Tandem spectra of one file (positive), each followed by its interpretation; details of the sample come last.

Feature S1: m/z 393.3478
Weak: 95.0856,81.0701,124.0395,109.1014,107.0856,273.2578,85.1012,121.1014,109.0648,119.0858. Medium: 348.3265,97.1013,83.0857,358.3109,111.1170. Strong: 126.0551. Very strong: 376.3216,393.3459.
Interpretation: Fragments: 376.3216 C24H42NO2+, 348.3265 C23H42NO+, 126.0551 C6H8NO2+, 97.1013 C7H13+. Ion formula C24H45N2O2+; adduct and structure open. tR 10.3 min.

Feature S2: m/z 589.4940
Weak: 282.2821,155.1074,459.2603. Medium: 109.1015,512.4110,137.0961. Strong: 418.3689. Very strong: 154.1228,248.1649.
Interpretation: Ion formula C36H65N2O4+; adduct and structure open. This ion alone may not settle the call. tR 12.4 min.

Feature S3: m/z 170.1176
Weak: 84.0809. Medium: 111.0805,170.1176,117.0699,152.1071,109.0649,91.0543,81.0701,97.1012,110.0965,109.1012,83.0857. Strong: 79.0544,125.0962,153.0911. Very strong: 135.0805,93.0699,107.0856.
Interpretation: Fragments: 153.0911 C9H13O2+, 135.0805 C9H11O+, 125.0962 C8H13O+, 107.0856 C8H11+, 93.0699 C7H9+, 79.0544 C6H7+. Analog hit: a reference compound | NCC1(CC(=O)O)CC2CCCC21 | [M+H]+ | delta -14.0157 | -CH2. Formula C9H15NO2, [M+H]+. The link is tentative. tR 10.8 min.

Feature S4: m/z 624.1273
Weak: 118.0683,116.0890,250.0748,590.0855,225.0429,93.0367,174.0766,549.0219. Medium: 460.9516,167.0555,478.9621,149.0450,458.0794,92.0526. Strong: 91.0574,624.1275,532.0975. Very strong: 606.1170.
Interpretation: Fragment formulas: 606.1170 C28H19F3N7O4S+, 532.0975 C25H13F3N7O4+, 92.0526 C3H10NS+, 91.0574 C4H11S+. C28H21F3N7O5S+ fits the precursor and fragments; [M+H]+ of C28H20F3N7O5S. Structure not assigned. tR 10.2 min.

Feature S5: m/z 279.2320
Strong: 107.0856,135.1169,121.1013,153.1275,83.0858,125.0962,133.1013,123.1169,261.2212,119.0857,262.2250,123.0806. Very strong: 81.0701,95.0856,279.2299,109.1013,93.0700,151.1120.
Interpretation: Fragments: 109.1013 C8H13+, 95.0856 C7H11+, 81.0701 C6H9+. [M+H]+ of C18H30O2. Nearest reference: FA 18:3; the fit is partial. (fatty acid). tR 10.4 min.

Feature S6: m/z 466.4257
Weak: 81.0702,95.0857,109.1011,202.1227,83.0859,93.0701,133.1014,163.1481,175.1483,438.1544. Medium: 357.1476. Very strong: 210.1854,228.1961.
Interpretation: Main product ions: 228.1961 C13H26NO2+, 210.1854 C13H24NO+. Likely formula C29H55NO3 ([M+H]+, ion C29H56NO3+). Class: Fatty Acyls. tR 12.3 min.

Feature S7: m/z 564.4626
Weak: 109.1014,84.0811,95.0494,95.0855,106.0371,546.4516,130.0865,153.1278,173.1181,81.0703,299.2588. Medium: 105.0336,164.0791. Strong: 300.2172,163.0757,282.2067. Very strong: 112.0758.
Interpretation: Ion formula C34H62NO5+; adduct and structure open. tR 12.0 min.

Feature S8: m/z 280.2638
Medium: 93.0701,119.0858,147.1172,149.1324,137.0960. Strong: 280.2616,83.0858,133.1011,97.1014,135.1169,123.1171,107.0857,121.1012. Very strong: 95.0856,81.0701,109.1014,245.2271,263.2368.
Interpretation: Not annotated. tR 10.3 min.

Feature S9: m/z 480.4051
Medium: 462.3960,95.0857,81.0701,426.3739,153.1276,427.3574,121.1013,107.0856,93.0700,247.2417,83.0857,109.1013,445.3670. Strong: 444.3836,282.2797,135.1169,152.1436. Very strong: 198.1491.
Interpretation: Fragment formulas: 444.3836 C29H50NO2+, 198.1491 C11H20NO2+. Ion formula C29H54NO4+; adduct and structure open. tR 11.9 min.

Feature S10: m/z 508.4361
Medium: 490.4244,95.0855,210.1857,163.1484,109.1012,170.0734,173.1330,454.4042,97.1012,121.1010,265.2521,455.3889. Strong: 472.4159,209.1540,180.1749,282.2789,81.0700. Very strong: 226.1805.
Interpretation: Fragments: 472.4159 C31H54NO2+, 282.2789 C18H36NO+, 226.1805 C13H24NO2+, 209.1540 C13H21O2+, 180.1749 C12H22N+, 81.0700 C6H9+. Ion formula probably C31H58NO4+. tR 12.3 min.

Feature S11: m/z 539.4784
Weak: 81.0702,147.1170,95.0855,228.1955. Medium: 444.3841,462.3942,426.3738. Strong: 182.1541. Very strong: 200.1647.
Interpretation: Peaks explained: 462.3942 C29H52NO3+, 444.3841 C29H50NO2+, 426.3738 C29H48NO+, 200.1647 C11H22NO2+, 182.1541 C11H20NO+. Ion formula C32H63N2O4+; adduct and structure open. tR 11.5 min.

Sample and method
Source given for the study: environmental samples
Acquired on: Q Exactive
Study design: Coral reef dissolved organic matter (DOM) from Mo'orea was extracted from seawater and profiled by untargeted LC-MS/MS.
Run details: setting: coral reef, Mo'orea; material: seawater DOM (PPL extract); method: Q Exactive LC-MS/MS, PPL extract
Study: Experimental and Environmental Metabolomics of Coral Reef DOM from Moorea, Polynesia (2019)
